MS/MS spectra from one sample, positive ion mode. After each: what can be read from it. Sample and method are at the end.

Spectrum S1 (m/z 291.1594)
81.070   15 (C6H9+)
93.070   16 (C7H9+)
99.044   31 (C5H7O2+)
105.070   17 (C8H9+)
107.086   21 (C8H11+)
115.075   14 (C6H11O2+)
119.086   18 (C9H11+)
121.101   17 (C9H13+)
131.086   13 (C10H11+)
133.065   100 (C9H9O+)
133.101   18 (C10H13+)
145.101   23 (C11H13+)
149.096   14 (C10H13O+)
151.076   16 (C9H11O2+)
157.101   27 (C12H13+)
171.117   16 (C13H15+)
175.112   19 (C12H15O+)
177.091   53 (C11H13O2+)
199.148   19 (C15H19+)
213.164   44 (C16H21+)
227.143   21 (C16H19O+)
241.159   16
245.154   16 (C16H21O2+)
255.138   14 (C17H19O2+)
259.169   34
273.149   34 (C17H21O3+)
273.184   12
291.159   32 (C17H23O4+ (precursor))
ID: Composition C17H23O4+; not identified further. RT = 7.7 min

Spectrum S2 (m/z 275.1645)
105.070   7 (C8H9+)
119.086   8 (C9H11+)
131.086   6 (C10H11+)
133.101   9 (C10H13+)
143.086   6 (C11H11+)
145.101   6 (C11H13+)
147.080   6 (C10H11O+)
155.086   5 (C12H11+)
157.101   9 (C12H13+)
159.081   6 (C11H11O+)
159.117   4 (C12H15+)
161.096   27 (C11H13O+)
169.101   7 (C13H13+)
171.117   6 (C13H15+)
173.096   7 (C12H13O+)
175.112   5 (C12H15O+)
183.117   6 (C14H15+)
187.112   6 (C13H15O+)
197.133   25 (C15H17+)
211.148   9 (C16H19+)
213.129   6
213.164   23 (C16H21+)
215.143   12 (C15H19O+)
229.159   10 (C16H21O+)
231.174   9
239.143   13 (C17H19O+)
257.154   22 (C17H21O2+)
275.164   100 (C17H23O3+ (precursor))
ID: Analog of Damsin (C=C1C(=O)OC2C1CCC(C)C1CCC(=O)C12C); mass difference +26.0157, +C2H2. Ion C17H23O3+, neutral C17H22O3. The formula is firmer than the structure. RT = 7.6 min

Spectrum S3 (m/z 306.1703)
81.070   6
93.070   12 (C7H9+)
95.086   2
105.070   10 (C8H9+)
107.086   4 (C8H11+)
119.049   4
121.065   3
133.065   3
143.086   6 (C11H11+)
147.044   8
149.060   3
151.075   10
155.086   3 (C12H11+)
157.101   5 (C12H13+)
197.096   4 (C14H13O+)
197.133   24 (C15H17+)
199.148   5
207.117   17 (C16H15+)
209.133   2
211.112   2 (C15H15O+)
215.143   10
225.128   58 (C16H17O+)
227.144   3 (C16H19O+)
243.138   40 (C16H19O2+)
253.122   8 (C17H17O2+)
271.133   87 (C17H19O3+)
289.144   100 (C17H21O4+)
306.170   10 (C17H24NO4+ (precursor))
ID: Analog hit: 11a-Hydroxy-4,4,9-trimethyl-9-vinyl-1,2,3,4,9,10,11,11a-octahydrodibenzo[c,e]oxepine-5,7-dione | C=CC1(C)C=C2C(=O)OC(=O)C3=C(CCCC3(C)C)C2(O)CC1 | [M+NH4]+ | delta -28.0313 | -C2H4. So [M+NH4]+ of C17H20O4. The scaffold is a hypothesis. RT = 7.5 min

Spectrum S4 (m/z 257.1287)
122.060   1
169.088   2
183.068   1
184.076   2
184.112   8 (C13H14N+)
186.115   3
187.087   2
197.083   6 (C13H11NO+•)
197.133   2
200.094   11 (C12H12N2O+•)
201.102   4 (C12H13N2O+)
201.139   8 (C13H17N2+)
211.087   3 (C13H11N2O+)
212.107   20 (C14H14NO+)
213.066   6 (C12H9N2O2+)
213.102   3 (C13H13N2O+)
214.107   6
214.125   1
224.095   2
227.082   5 (C13H11N2O2+)
228.089   40 (C13H12N2O2+•)
229.097   36 (C13H13N2O2+)
229.134   61 (C14H17N2O+)
239.118   6 (C15H15N2O+)
240.102   7 (C15H14NO2+)
241.097   8 (C14H13N2O2+)
242.105   56 (C14H14N2O2+•)
257.129   100 (C15H17N2O2+ (precursor))
ID: Composition C15H17N2O2+; not identified further. RT = 7.5 min

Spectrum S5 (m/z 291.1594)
81.070   30 (C6H9+)
93.070   49 (C7H9+)
95.086   22 (C7H11+)
105.070   27 (C8H9+)
107.086   35 (C8H11+)
115.075   27 (C6H11O2+)
119.086   26 (C9H11+)
131.086   23 (C10H11+)
135.080   22 (C9H11O+)
143.086   27 (C11H11+)
145.101   31 (C11H13+)
151.076   41 (C9H11O2+)
153.091   73 (C9H13O2+)
157.102   35 (C12H13+)
157.122   25 (C9H17O2+)
171.081   27 (C12H11O+)
171.117   24 (C13H15+)
185.133   26 (C14H17+)
199.148   34 (C15H19+)
213.128   23 (C15H17O+)
217.159   44 (C15H21O+)
227.143   65 (C16H19O+)
231.138   35 (C15H19O2+)
245.154   100 (C16H21O2+)
255.138   29 (C17H19O2+)
273.149   79 (C17H21O3+)
273.185   49
291.161   81 (C17H23O4+ (precursor))
ID: Composition C17H23O4+; not identified further. RT = 7.6 min

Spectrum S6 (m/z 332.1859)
81.070   5 (C6H9+)
95.086   4 (C7H11+)
105.070   4 (C8H9+)
107.086   4 (C8H11+)
109.101   5 (C8H13+)
119.086   4 (C9H11+)
145.101   4 (C11H13+)
147.044   9 (C9H7O2+)
149.060   6 (C9H9O2+)
156.066   40 (C7H10NO3+)
184.061   5 (C8H10NO4+)
188.092   10 (C8H14NO4+)
198.076   3 (C9H12NO4+)
203.144   8 (C14H19O+)
216.087   4
223.113   16 (C16H15O+)
225.129   3
241.123   10 (C16H17O2+)
265.144   7 (C15H21O4+)
269.116   9
279.160   3 (C16H23O4+)
283.154   4
287.128   24 (C17H19O4+)
290.160   12
297.174   4
314.180   7
315.156   3
332.187   100 (C19H26NO4+ (precursor))
ID: Composition C19H26NO4+; not identified further. RT = 7.6 min

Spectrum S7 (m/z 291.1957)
93.070   17 (C7H9+)
95.086   18 (C7H11+)
105.070   22 (C8H9+)
107.086   31 (C8H11+)
109.065   15 (C7H9O+)
119.086   22 (C9H11+)
131.086   16 (C10H11+)
133.101   22 (C10H13+)
143.086   19 (C11H11+)
145.101   26 (C11H13+)
147.117   15 (C11H15+)
157.101   32 (C12H13+)
159.117   30 (C12H15+)
171.117   23 (C13H15+)
185.133   21 (C14H17+)
199.148   100 (C15H19+)
210.100   27
213.128   17 (C15H17O+)
213.164   39 (C16H21+)
217.159   20 (C15H21O+)
227.144   24
231.138   18 (C15H19O2+)
245.154   26 (C16H21O2+)
245.191   19 (C17H25O+)
255.138   17
273.149   28
273.185   53 (C18H25O2+)
291.197   28 (C18H27O3+ (precursor))
ID: Level 3: related to the [M+H]+ ion of parthenolide, C=C1C(=O)OC2C1CCC(C)=CCCC1(C)OC21, with +C3H6 (+42.0470 Da). Formula C18H26O3, [M+H]+. Treat the relationship as a lead only. RT = 7.4 min

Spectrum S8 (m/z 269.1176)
81.070   5 (C6H9+)
107.086   4 (C8H11+)
119.086   5 (C9H11+)
131.086   8 (C10H11+)
145.101   9 (C11H13+)
147.044   63 (C9H7O2+)
149.060   20 (C9H9O2+)
149.096   4 (C10H13O+)
155.086   5 (C12H11+)
173.060   9 (C11H9O2+)
173.133   36
177.092   5 (C11H13O2+)
177.128   16
191.107   5
191.143   14
195.117   40 (C15H15+)
197.096   5 (C14H13O+)
208.089   28 (C15H12O+•)
209.133   13
219.138   88
223.112   100 (C16H15O+)
225.128   9 (C16H17O+)
237.128   6
237.149   11
241.122   9 (C16H17O2+)
251.107   5 (C17H15O2+)
251.165   16
269.118   12 (C17H17O3+ (precursor))
ID: Composition C17H17O3+; not identified further. RT = 7.6 min

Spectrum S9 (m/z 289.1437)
81.070   22 (C6H9+)
93.070   49 (C7H9+)
95.086   13 (C7H11+)
105.070   38 (C8H9+)
107.086   18 (C8H11+)
119.049   17 (C8H7O+)
121.065   13 (C8H9O+)
143.086   20 (C11H11+)
147.044   20 (C9H7O2+)
147.081   11 (C10H11O+)
151.076   21 (C9H11O2+)
155.086   18 (C12H11+)
157.101   17 (C12H13+)
169.101   11 (C13H13+)
183.117   10 (C14H15+)
197.097   12 (C14H13O+)
197.133   51 (C15H17+)
207.117   38 (C16H15+)
215.143   35 (C15H19O+)
225.128   100 (C16H17O+)
226.180   35
242.105   12
243.138   74 (C16H19O2+)
253.122   17 (C17H17O2+)
257.129   34
271.133   49 (C17H19O3+)
271.169   10
289.144   51 (C17H21O4+ (precursor))
ID: Composition C17H21O4+; not identified further. RT = 7.5 min

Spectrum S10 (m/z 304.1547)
81.070   1
147.044   54 (C9H7O2+)
149.060   17 (C9H9O2+)
155.086   2
161.060   2
173.060   4 (C11H9O2+)
195.117   3
197.096   2
197.133   9 (C15H17+)
207.117   2
208.088   5
213.127   1
223.112   94 (C16H15O+)
225.128   16 (C16H17O+)
241.122   50 (C16H17O2+)
251.107   4
269.117   61 (C17H17O3+)
287.128   100 (C17H19O4+)
304.155   4 (C17H22NO4+ (precursor))
ID: C17H22NO4+; most likely C17H18O4 as [M+NH4]+. No structure assigned. RT = 7.6 min

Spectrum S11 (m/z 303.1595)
81.070   36 (C6H9+)
93.070   53 (C7H9+)
95.086   36 (C7H11+)
105.070   43 (C8H9+)
107.086   45 (C8H11+)
109.101   38 (C8H13+)
119.086   41 (C9H11+)
133.101   30 (C10H13+)
145.101   42 (C11H13+)
151.076   46 (C9H11O2+)
157.101   43 (C12H13+)
159.117   45 (C12H15+)
169.101   28 (C13H13+)
183.117   50 (C14H15+)
197.133   54 (C15H17+)
201.127   29 (C14H17O+)
207.117   29 (C16H15+)
211.112   39 (C15H15O+)
225.128   100 (C16H17O+)
227.107   62 (C15H15O2+)
229.121   28
243.138   68 (C16H19O2+)
257.153   35 (C17H21O2+)
259.133   32 (C16H19O3+)
271.133   44 (C17H19O3+)
285.149   53 (C18H21O3+)
285.185   35
303.160   97 (C18H23O4+ (precursor))
ID: Composition C18H23O4+; not identified further. RT = 7.4 min

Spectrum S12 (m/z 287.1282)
81.070   6 (C6H9+)
131.086   11 (C10H11+)
143.086   11 (C11H11+)
145.101   5 (C11H13+)
147.044   66 (C9H7O2+)
149.060   24 (C9H9O2+)
155.086   6 (C12H11+)
157.101   9 (C12H13+)
159.081   7 (C11H11O+)
173.060   6 (C11H9O2+)
181.101   6 (C14H13+)
183.117   6 (C14H15+)
185.096   5 (C13H13O+)
185.133   9 (C14H17+)
195.117   23 (C15H15+)
197.133   11 (C15H17+)
208.088   12 (C15H12O+•)
209.133   24 (C16H17+)
213.128   13 (C15H17O+)
223.112   100 (C16H15O+)
225.128   16 (C16H17O+)
227.143   23
237.128   9
241.123   35 (C16H17O2+)
255.138   23
269.118   21 (C17H17O3+)
269.154   11
287.129   25 (C17H19O4+ (precursor))
ID: Composition C17H19O4+; not identified further. RT = 7.5 min

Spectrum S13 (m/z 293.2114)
85.029   26 (C4H5O2+)
93.070   30 (C7H9+)
95.049   33 (C6H7O+)
95.086   45 (C7H11+)
105.070   35 (C8H9+)
107.086   42 (C8H11+)
109.065   43 (C7H9O+)
109.101   44 (C8H13+)
119.086   46 (C9H11+)
121.101   63 (C9H13+)
133.101   67 (C10H13+)
137.096   52 (C9H13O+)
145.101   45 (C11H13+)
147.117   38 (C11H15+)
159.117   53 (C12H15+)
161.133   36 (C12H17+)
173.133   38 (C13H17+)
175.112   39 (C12H15O+)
187.148   33 (C14H19+)
197.133   26 (C15H17+)
201.164   33 (C15H21+)
215.179   36 (C16H23+)
217.159   57 (C15H21O+)
233.190   60 (C16H25O+)
235.170   48 (C15H23O2+)
257.190   49 (C18H25O+)
275.201   91 (C18H27O2+)
293.212   100 (C18H29O3+ (precursor))
ID: Composition C18H29O3+; not identified further. RT = 7.5 min

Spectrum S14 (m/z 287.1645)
115.075   11 (C6H11O2+)
131.086   24 (C10H11+)
143.086   26 (C11H11+)
147.044   61 (C9H7O2+)
149.060   23 (C9H9O2+)
155.086   10 (C12H11+)
157.101   14 (C12H13+)
159.081   16 (C11H11O+)
167.086   11 (C13H11+)
181.101   13 (C14H13+)
183.117   12 (C14H15+)
185.096   11 (C13H13O+)
185.133   17 (C14H17+)
194.109   10
195.117   48 (C15H15+)
197.133   11 (C15H17+)
208.088   13 (C15H12O+•)
209.133   64 (C16H17+)
213.128   26 (C15H17O+)
223.112   100 (C16H15O+)
225.128   17 (C16H17O+)
227.143   56 (C16H19O+)
237.128   24 (C17H17O+)
241.122   35 (C16H17O2+)
255.138   61 (C17H19O2+)
269.118   21
269.154   23 (C18H21O2+)
287.164   86 (C18H23O3+ (precursor))
ID: Composition C18H23O3+; not identified further. RT = 7.5 min

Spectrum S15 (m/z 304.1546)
81.070   1
147.044   21 (C9H7O2+)
149.060   15 (C9H9O2+)
155.086   3
161.060   1
173.060   2
195.117   3
197.096   4
197.132   17 (C15H17+)
207.117   4
208.088   5
223.112   100 (C16H15O+)
225.127   49 (C16H17O+)
241.122   35 (C16H17O2+)
251.107   4
269.117   68 (C17H17O3+)
287.128   63 (C17H19O4+)
304.155   5 (C17H22NO4+ (precursor))
ID: C17H22NO4+; most likely C17H18O4 as [M+NH4]+. No structure assigned. RT = 7.5 min

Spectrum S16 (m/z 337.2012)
81.070   8 (C6H9+)
97.029   33 (C5H5O2+)
105.070   8 (C8H9+)
107.086   11 (C8H11+)
109.101   8 (C8H13+)
119.086   10 (C9H11+)
121.101   8 (C9H13+)
123.081   11 (C8H11O+)
133.101   10 (C10H13+)
145.101   11 (C11H13+)
151.076   38 (C9H11O2+)
157.101   10 (C12H13+)
161.096   9 (C11H13O+)
171.117   9 (C13H15+)
175.112   11 (C12H15O+)
185.133   9 (C14H17+)
189.128   16 (C13H17O+)
207.138   18 (C13H19O2+)
213.128   11
217.123   11 (C14H17O2+)
227.143   13 (C16H19O+)
235.133   100 (C14H19O3+)
259.133   8 (C16H19O3+)
273.149   9 (C17H21O3+)
305.175   15 (C18H25O4+)
319.154   8
319.191   11 (C19H27O4+)
337.201   97 (C19H29O5+ (precursor))
ID: Composition C19H29O5+; not identified further. RT = 7.6 min

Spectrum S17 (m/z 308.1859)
81.070   3
93.070   10 (C7H9+)
99.081   2
105.070   1
107.086   5 (C8H11+)
115.039   2
115.075   2
123.081   3
135.081   2
151.076   12 (C9H11O2+)
152.079   1
153.091   30 (C9H13O2+)
157.122   5 (C9H17O2+)
165.091   2
171.081   4
173.096   2
177.091   2
177.128   2
199.148   4 (C15H19+)
201.164   2
217.159   8 (C15H21O+)
227.143   15 (C16H19O+)
229.159   2
245.154   34 (C16H21O2+)
255.138   3
273.149   42 (C17H21O3+)
291.159   100 (C17H23O4+)
308.187   8 (C17H26NO4+ (precursor))
ID: C17H26NO4+; most likely C17H22O4 as [M+NH4]+. No structure assigned. RT = 7.6 min

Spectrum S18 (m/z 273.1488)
81.070   13 (C6H9+)
93.070   15 (C7H9+)
105.070   17 (C8H9+)
119.086   27 (C9H11+)
131.086   24 (C10H11+)
133.101   15 (C10H13+)
143.086   27 (C11H11+)
145.101   49 (C11H13+)
150.091   19
157.101   32 (C12H13+)
171.081   16 (C12H11O+)
171.117   16 (C13H15+)
173.096   13 (C12H13O+)
181.101   15 (C14H13+)
183.117   13 (C14H15+)
185.096   14 (C13H13O+)
185.132   19 (C14H17+)
195.117   27 (C15H15+)
199.148   37 (C15H19+)
209.133   38 (C16H17+)
213.128   26 (C15H17O+)
223.149   13
227.143   66 (C16H19O+)
237.128   19 (C17H17O+)
241.159   16
245.153   18 (C16H21O2+)
255.138   59 (C17H19O2+)
273.149   100 (C17H21O3+ (precursor))
ID: Level 3: related to the [M+H-2H2O]+ ion of a known compound, C=C1C(=O)OC2C1CCC(C)C(CCC(=O)O)C2(C)O, with +C2H2 (+26.0157 Da). That gives C17H21O3+. The link is tentative. Possibly an in-source product of S17. RT = 7.6 min

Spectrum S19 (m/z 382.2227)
95.049   15 (C6H7O+)
119.086   34 (C9H11+)
131.086   18 (C10H11+)
133.101   20 (C10H13+)
143.086   16 (C11H11+)
155.086   9 (C12H11+)
157.101   16 (C12H13+)
159.081   13 (C11H11O+)
161.096   27 (C11H13O+)
167.086   14 (C13H11+)
171.081   9 (C12H11O+)
181.101   11 (C14H13+)
183.117   11 (C14H15+)
185.132   15 (C14H17+)
193.101   10 (C15H13+)
195.117   58 (C15H15+)
199.148   22 (C15H19+)
209.133   71 (C16H17+)
213.127   18
219.117   17 (C17H15+)
227.143   67
237.128   41 (C17H17O+)
245.154   15 (C16H21O2+)
255.138   100 (C17H19O2+)
269.154   19 (C18H21O2+)
273.149   97 (C17H21O3+)
287.164   31 (C18H23O3+)
305.175   17 (C18H25O4+)
ID: C20H32NO6+; most likely C20H28O6 as [M+NH4]+. No structure assigned. RT = 7.6 min

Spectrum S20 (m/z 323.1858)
81.070   16 (C6H9+)
95.086   17 (C7H11+)
97.065   16 (C6H9O+)
105.070   27 (C8H9+)
107.086   18 (C8H11+)
119.086   23 (C9H11+)
131.086   28 (C10H11+)
133.101   19 (C10H13+)
143.086   19 (C11H11+)
145.101   29 (C11H13+)
157.101   24 (C12H13+)
159.117   19 (C12H15+)
169.101   18 (C13H13+)
177.091   27 (C11H13O2+)
185.133   32 (C14H17+)
199.148   27 (C15H19+)
209.133   30 (C16H17+)
213.128   15 (C15H17O+)
227.143   59 (C16H19O+)
231.102   17
245.154   57 (C16H21O2+)
255.138   58 (C17H19O2+)
259.170   17 (C17H23O2+)
273.149   100 (C17H21O3+)
287.164   15 (C18H23O3+)
291.159   19 (C17H23O4+)
305.175   21 (C18H25O4+)
323.186   15 (C18H27O5+ (precursor))
ID: C18H27O5+; most likely C18H26O5 as [M+H]+. No structure assigned. RT = 7.5 min

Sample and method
Source given for the study: environmental samples
Instrument: Q Exactive
Study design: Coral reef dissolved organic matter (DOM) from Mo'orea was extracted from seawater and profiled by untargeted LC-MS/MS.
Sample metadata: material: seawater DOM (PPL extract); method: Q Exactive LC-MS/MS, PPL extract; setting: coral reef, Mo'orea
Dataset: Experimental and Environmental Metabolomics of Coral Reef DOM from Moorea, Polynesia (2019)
